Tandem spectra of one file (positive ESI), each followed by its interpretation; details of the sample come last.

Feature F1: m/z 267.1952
33-100%:
81.0704 [C6H9+] / 83.0497 [C5H7O+] / 95.0860 [C7H11+] / 107.0859 [C8H11+] / 121.1014 / 123.0806 [C8H11O+] / 133.1012 [C10H13+] / 147.1167 [C11H15+] / 249.1846 [C16H25O2+ (H2O lost)] / 267.1951 [C16H27O3+ precursor]
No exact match. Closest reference: FA 18:2;O3 ([M+H-2H2O]+ 293.2111), shifted by -26.0157 (-C2H2). That gives C16H27O3+. Treat the relationship as a lead only. RT 8.6 min.

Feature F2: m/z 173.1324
33-100%:
173.1325 [C13H17+ precursor]
8-33%:
67.0549 [C5H7+] / 109.1015 [C8H13+ (C5H4 lost)] / 131.0856 [C10H11+ (C3H6 lost)] / 145.1012 [C11H13+ (C2H4 lost)]
0-8%:
91.0547 [C7H7+ (C6H10 lost)] / 111.0444 / 117.0702 [C9H9+ (C4H8 lost)] / 149.9404 / 155.0702
Ion formula C13H17+; adduct and structure open. RT 8.6 min.

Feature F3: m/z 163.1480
33-100%:
81.0704 [C6H9+ (C6H10 lost)] / 121.1013 / 163.1480 [C12H19+ precursor]
8-33%:
67.0549 [C5H7+ (C7H12 lost)] / 93.0703 [C7H9+ (C5H10 lost)] / 95.0860 [C7H11+ (C5H8 lost)] / 105.0338 / 107.0494 / 107.0858 [C8H11+ (C4H8 lost)] / 121.0650
Ion formula C12H19+; adduct and structure open. RT 8.6 min.

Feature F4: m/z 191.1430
33-100%:
173.1324 [C13H17+ (H2O lost)] / 191.1429 [C13H19O+ precursor]
8-33%:
81.0704 [C6H9+] / 93.0703 [C7H9+ (C6H10O lost)] / 107.0858 [C8H11+ (C5H8O lost)] / 131.0856 [C10H11+ (C3H8O lost)] / 147.1167 [C11H15+ (C2H4O lost)]
0-8%:
95.0859 [C7H11+ (C6H8O lost)] / 145.1011 [C11H13+ (C2H6O lost)] / 163.1480 [C12H19+ (CO lost)]
Ion formula C13H19O+; adduct and structure open. RT 8.7 min.

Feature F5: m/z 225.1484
33-100%:
81.0341 [C5H5O+] / 171.1167 [C13H15+ (3 H2O lost)] / 207.1378 [C13H19O2+ (H2O lost)]
8-33%:
81.0704 [C6H9+] / 93.0704 [C7H9+] / 95.0860 [C7H11+] / 119.0857 [C9H11+] / 133.1012 [C10H13+ (C3H8O3 lost)] / 161.1325 [C12H17+ (CH2O2 + H2O lost)] / 225.1484 [C13H21O3+ precursor]
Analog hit: FA 18:2;O3 | [M+H-2H2O]+ | delta -68.0626 | -C5H8. Ion formula C13H21O3+. The formula is firmer than the structure. RT 8.7 min.

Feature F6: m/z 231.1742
33-100%:
145.1011 [C11H13+ (C5H10O lost)] / 213.1636 [C16H21+ (H2O lost)] / 231.1742 [C16H23O+ precursor]
8-33%:
119.0858 [C9H11+] / 131.0856 [C10H11+] / 133.1013 [C10H13+ (C6H10O lost)] / 147.1167 [C11H15+ (C5H8O lost)] / 157.1012 [C12H13+ (C4H10O lost)] / 159.1168 [C12H15+ (C4H8O lost)] / 171.1167 [C13H15+ (C3H8O lost)]
Ion formula C16H23O+; adduct and structure open. RT 8.7 min.

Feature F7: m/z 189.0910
33-100%:
107.0494 [C7H7O+ (C5H6O lost)] / 161.0960 [C11H13O+ (CO lost)] / 171.0804 [C12H11O+ (H2O lost)] / 189.0909 [C12H13O2+ precursor]
8-33%:
67.0549 [C5H7+] / 95.0496 [C6H7O+ (C6H6O lost)] / 143.0855 [C11H11+ (CH2O2 lost)] / 145.0647 [C10H9O+ (C2H4O lost)] / 147.0803 [C10H11O+ (C2H2O lost)]
0-8%:
133.1012 [C10H13+ (C2O2 lost)]
Ion formula C12H13O2+; adduct and structure open. RT 8.7 min.

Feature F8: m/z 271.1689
33-100%:
271.1689 [C18H23O2+ precursor]
8-33%:
169.1012 [C13H13+] / 171.1167 [C13H15+] / 183.1169 [C14H15+ (C4H8O2 lost)] / 185.0962 [C13H13O+ (C5H10O lost)] / 187.1117 [C13H15O+ (C5H8O lost)] / 211.1481 [C16H19+ (C2H4O2 lost)] / 225.1636 [C17H21+ (CH2O2 lost)] / 235.1479 [C18H19+ (2 H2O lost)] / 253.1585 [C18H21O+ (H2O lost)]
Ion formula C18H23O2+; adduct and structure open. RT 8.7 min.

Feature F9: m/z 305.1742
33-100%:
71.0499 [C4H7O+] / 81.0704 [C6H9+] / 83.0861 [C6H11+] / 133.0648 [C9H9O+] / 137.0597 [C8H9O2+] / 149.0958 [C10H13O+] / 175.1117 [C12H15O+] / 269.1536 [C18H21O2+ (2 H2O lost)] / 287.1639 [C18H23O3+ (H2O lost)] / 305.1750 [C18H25O4+ precursor]
Ion formula C18H25O4+; adduct and structure open. RT 8.8 min.

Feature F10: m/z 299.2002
33-100%:
299.2003 [C20H27O2+ precursor]
8-33%:
81.0705 [C6H9+] / 143.0855 [C11H11+] / 171.1167 [C13H15+] / 185.1324 [C14H17+] / 187.1118 [C13H15O+] / 197.1325 [C15H17+] / 253.1944 / 281.1104 / 281.1897 [C20H25O+ (H2O lost)]
Ion formula C20H27O2+; adduct and structure open. RT 8.8 min.
Ranked candidates for C20H28O3 [M+H-H2O]+: 15-deoxy-PGJ2, CCCCCC=CC=C1C(=O)C=CC1CC=CCCCC(=O)O, p=0.16 | CCC=CCC1C(=O)C=CC1CC=CCC=CCCCC(=O)O, p=0.03 | not listed, p=0.81

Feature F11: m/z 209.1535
33-100%:
67.0549 [C5H7+] / 81.0704 [C6H9+] / 95.0860 [C7H11+] / 107.0859 [C8H11+] / 173.1324 [C13H17+ (2 H2O lost)] / 209.1534 [C13H21O2+ precursor]
8-33%:
93.0704 [C7H9+] / 147.1167 [C11H15+ (C2H6O2 lost)] / 149.1324 [C11H17+ (C2H4O2 lost)] / 191.1429 [C13H19O+ (H2O lost)]
Ion formula C13H21O2+; adduct and structure open. RT 8.9 min.

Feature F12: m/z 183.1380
33-100%:
81.0704 [C6H9+] / 95.0860 [C7H11+ (C4H8O2 lost)] / 137.1325 [C10H17+ (CH2O2 lost)]
8-33%:
69.0705 [C5H9+] / 71.0498 [C4H7O+] / 83.0861 [C6H11+] / 97.1016 [C7H13+ (C4H6O2 lost)] / 107.0859 [C8H11+ (C3H8O2 lost)] / 147.1168 [C11H15+ (2 H2O lost)] / 183.1379 [C11H19O2+ precursor]
Ion formula C11H19O2+; adduct and structure open. RT 8.9 min.

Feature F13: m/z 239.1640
33-100%:
95.0496 [C6H7O+] / 211.1691 [C13H23O2+ (CO lost)] / 221.1536 [C14H21O2+ (H2O lost)] / 239.1641 [C14H23O3+ precursor]
8-33%:
81.0705 [C6H9+] / 119.0857 [C9H11+] / 121.1015 / 123.0806 [C8H11O+] / 135.1168 [C10H15+] / 175.1481 [C13H19+ (CH2O2 + H2O lost)]
Ion formula C14H23O3+; adduct and structure open. RT 8.9 min.

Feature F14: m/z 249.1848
33-100%:
69.0342 [C4H5O+] / 93.0704 [C7H9+] / 107.0859 [C8H11+] / 121.1014 / 147.1168 [C11H15+] / 249.1848 [C16H25O2+ precursor]
8-33%:
81.0705 [C6H9+] / 83.0498 [C5H7O+] / 95.0860 [C7H11+] / 135.1169 [C10H15+]
Ion formula C16H25O2+; adduct and structure open. RT 8.9 min.

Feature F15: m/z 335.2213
33-100%:
113.0964 [C7H13O+]
8-33%:
71.0498 [C4H7O+] / 81.0705 [C6H9+] / 95.0859 [C7H11+] / 111.0807 [C7H11O+] / 119.0858 [C9H11+] / 141.0910 [C8H13O2+] / 299.2002 / 317.2106 / 335.2212 [C20H31O4+ precursor]
Ion formula C20H31O4+; adduct and structure open. RT 8.9 min.

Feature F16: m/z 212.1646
33-100%:
149.1324 [C11H17+ (CH5NO2 lost)] / 166.1590 [C11H20N+ (CH2O2 lost)] / 212.1643 [C12H22NO2+ precursor]
8-33%:
69.0705 [C5H9+] / 81.0704 [C6H9+] / 83.0861 [C6H11+] / 93.0703 [C7H9+] / 107.0859 [C8H11+] / 167.1430 [C11H19O+ (CH3NO lost)] / 184.1695 [C11H22NO+ (CO lost)]
Ion formula C12H22NO2+; adduct and structure open. RT 8.9 min.

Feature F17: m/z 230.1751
33-100%:
212.1645 [C12H22NO2+ (H2O lost)]
8-33%:
149.1325 [C11H17+ (CH7NO3 lost)] / 166.1591 [C11H20N+ (CH2O2 + H2O lost)] / 167.1430 [C11H19O+ (CH5NO2 lost)] / 184.1698 [C11H22NO+ (CH2O2 lost)] / 195.1379 [C12H19O2+ (H2O + NH3 lost)] / 213.1485 [C12H21O3+ (NH3 lost)]
0-8%:
69.0705 [C5H9+] / 83.0861 [C6H11+] / 99.0810 [C6H11O+]
Likely formula C12H23NO3 ([M+H]+, ion C12H24NO3+). RT 8.9 min.
Ranked candidates for C12H23NO3 [M+H]+: 12-amino-12-oxododecanoic acid, NC(=O)CCCCCCCCCCC(=O)O (in silico), p=0.21 | not listed, p=0.79

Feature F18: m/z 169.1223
33-100%:
141.1273 [C9H17O+ (CO lost)]
8-33%:
71.0498 [C4H7O+ (C6H10O lost)] / 71.0861 [C5H11+ (C5H6O2 lost)] / 81.0704 [C6H9+ (C4H8O2 lost)] / 85.0653 [C5H9O+ (C5H8O lost)] / 95.0860 [C7H11+ (C3H6O2 lost)] / 99.0808 [C6H11O+ (C4H6O lost)] / 109.1015 [C8H13+ (C2H4O2 lost)] / 123.1170 [C9H15+ (CH2O2 lost)] / 169.1221 [C10H17O2+ precursor]
Ion formula C10H17O2+; adduct and structure open. RT 9.0 min.

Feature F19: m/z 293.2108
33-100%:
101.0601 [C5H9O2+] / 275.2006 [C18H27O2+ (H2O lost)] / 293.2110 [C18H29O3+ precursor]
8-33%:
69.0341 [C4H5O+] / 81.0704 [C6H9+] / 93.0704 [C7H9+] / 95.0860 [C7H11+] / 119.0858 [C9H11+] / 121.0650 [C8H9O+] / 123.0807 [C8H11O+]
Ion formula C18H29O3+; adduct and structure open. RT 9.0 min.

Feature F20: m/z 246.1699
33-100%:
97.0652 [C6H9O+] / 115.0756 [C6H11O2+]
8-33%:
57.0706 [C4H9+] / 67.0115 / 83.0133 [C4H3O2+] / 83.0861 [C6H11+] / 109.1015 [C8H13+] / 125.0964 [C8H13O+] / 211.1330 [C12H19O3+ (H2O + NH3 lost)]
0-8%:
67.0096
Ion formula C12H24NO4+; adduct and structure open. RT 9.0 min.

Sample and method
Study organism: Bathymodiolus antarcticus|1684310
Mass spectrometer: Q Exactive
Preparation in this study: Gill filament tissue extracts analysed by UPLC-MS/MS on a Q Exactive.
Material: gill filament
Project: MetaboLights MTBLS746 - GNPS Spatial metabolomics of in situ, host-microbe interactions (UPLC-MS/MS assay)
